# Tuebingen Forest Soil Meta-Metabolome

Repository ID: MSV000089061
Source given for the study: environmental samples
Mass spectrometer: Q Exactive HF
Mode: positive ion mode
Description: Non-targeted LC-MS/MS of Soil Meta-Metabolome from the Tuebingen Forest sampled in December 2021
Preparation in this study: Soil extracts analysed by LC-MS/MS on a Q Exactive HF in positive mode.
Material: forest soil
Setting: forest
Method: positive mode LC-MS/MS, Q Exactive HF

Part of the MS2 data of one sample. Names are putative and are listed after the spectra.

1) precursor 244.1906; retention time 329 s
81.0704,284[C6H9+] 83.0860,297[C6H11+] 95.0859,243[C7H11+] 97.1016,177[C7H13+] 107.0858,188[C8H11+] 121.1013,173 163.1480,308[C12H19+] 180.1745,516[C12H22N+] 226.1799,1000[C13H24NO2+] 227.1842,168.
2) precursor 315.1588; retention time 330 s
74.0970,151 85.0653,1000[C5H9O+] 121.1013,103 149.0961,117[C10H13O+] 163.1117,134[C11H15O+] 227.1078,84[C15H15O2+] 230.0937,122[C14H14O3+•] 269.1895,104 297.1486,260[C19H21O3+] 315.1603,159[C19H23O4+ precursor].
3) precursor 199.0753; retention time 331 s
74.0970,50 105.0338,851[C7H5O+] 106.0371,63 121.0285,1000[C7H5O2+] 122.0318,83 143.0855,42[C11H11+] 145.1011,52 157.1013,40 159.1167,40 199.0753,460[C13H11O2+ precursor].
4) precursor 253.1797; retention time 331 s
81.0704,360[C6H9+] 95.0859,438[C7H11+] 111.0806,306[C7H11O+] 161.0959,305 175.1479,405[C13H19+] 189.1636,426[C14H21+] 199.1479,351[C15H19+] 207.1740,306[C14H23O+] 217.1584,1000[C15H21O+] 235.1689,859[C15H23O2+].
5) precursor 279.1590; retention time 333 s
74.0970,76 81.0704,91[C6H9+] 91.0546,77[C7H7+] 95.0859,81[C7H11+] 111.0443,107[C6H7O2+] 121.1012,109 151.0753,172[C9H11O2+] 163.0753,138[C10H11O2+] 219.1378,143[C14H19O2+] 279.1588,1000[C16H23O4+ precursor].
6) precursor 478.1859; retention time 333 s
70.0657,146[C4H8N+] 88.0761,135[C4H10NO+] 114.0915,121[C6H12NO+] 132.1019,1000[C6H14NO2+] 133.1055,72 150.1124,426[C6H16NO3+] 251.0336,259 295.0596,77[C17H11O5+] 373.1066,115[C23H17O5+] 478.1851,59[C27H28NO7+ precursor].
7) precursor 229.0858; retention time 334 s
143.0855,37 169.0646,37 171.0803,21 171.1165,20 185.1324,19 187.0750,21 211.0751,1000[C14H11O2+] 212.0785,170 213.0915,94 229.0851,40[C14H13O3+ precursor].
8) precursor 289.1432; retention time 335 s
107.0858,27 121.0285,31 147.0803,34 161.0596,1000[C10H9O2+] 162.0629,118 173.0596,176[C11H9O2+] 187.0752,160[C12H11O2+] 225.1272,28 243.1377,82[C16H19O2+] 289.1437,140[C17H21O4+ precursor].

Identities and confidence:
1 (244.1906): Likely formula C13H25NO3 ([M+H]+, ion C13H26NO3+). Likely class: Fatty Acyls.
Structure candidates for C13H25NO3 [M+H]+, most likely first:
13-amino-13-oxotridecanoic acid, NC(=O)CCCCCCCCCCCC(=O)O (in silico): 0.21
other: 0.79
2 (315.1588): The ion is C19H23O4+.
3 (199.0753): Likely formula C13H10O2 ([M+H]+, ion C13H11O2+). Likely class: Benzene and substituted derivatives.
Structure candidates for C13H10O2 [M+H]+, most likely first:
4-Hydroxybenzophenone, O=C(c1ccccc1)c1ccc(O)cc1: 0.19
2-Hydroxybenzophenone, O=C(c1ccccc1)c1ccccc1O: 0.11
(3-hydroxyphenyl)-phenylmethanone, O=C(c1ccccc1)c1cccc(O)c1: 0.04
other: 0.66
4 (253.1797): Likely formula C15H24O3 ([M+H]+, ion C15H25O3+).
5 (279.1590): The ion is C16H23O4+.
6 (478.1859): Likely formula C27H27NO7 ([M+H]+, ion C27H28NO7+).
7 (229.0858): Likely formula C14H12O3 ([M+H]+, ion C14H13O3+).
8 (289.1432): The ion is C17H21O4+. Likely class: Prenol lipids.
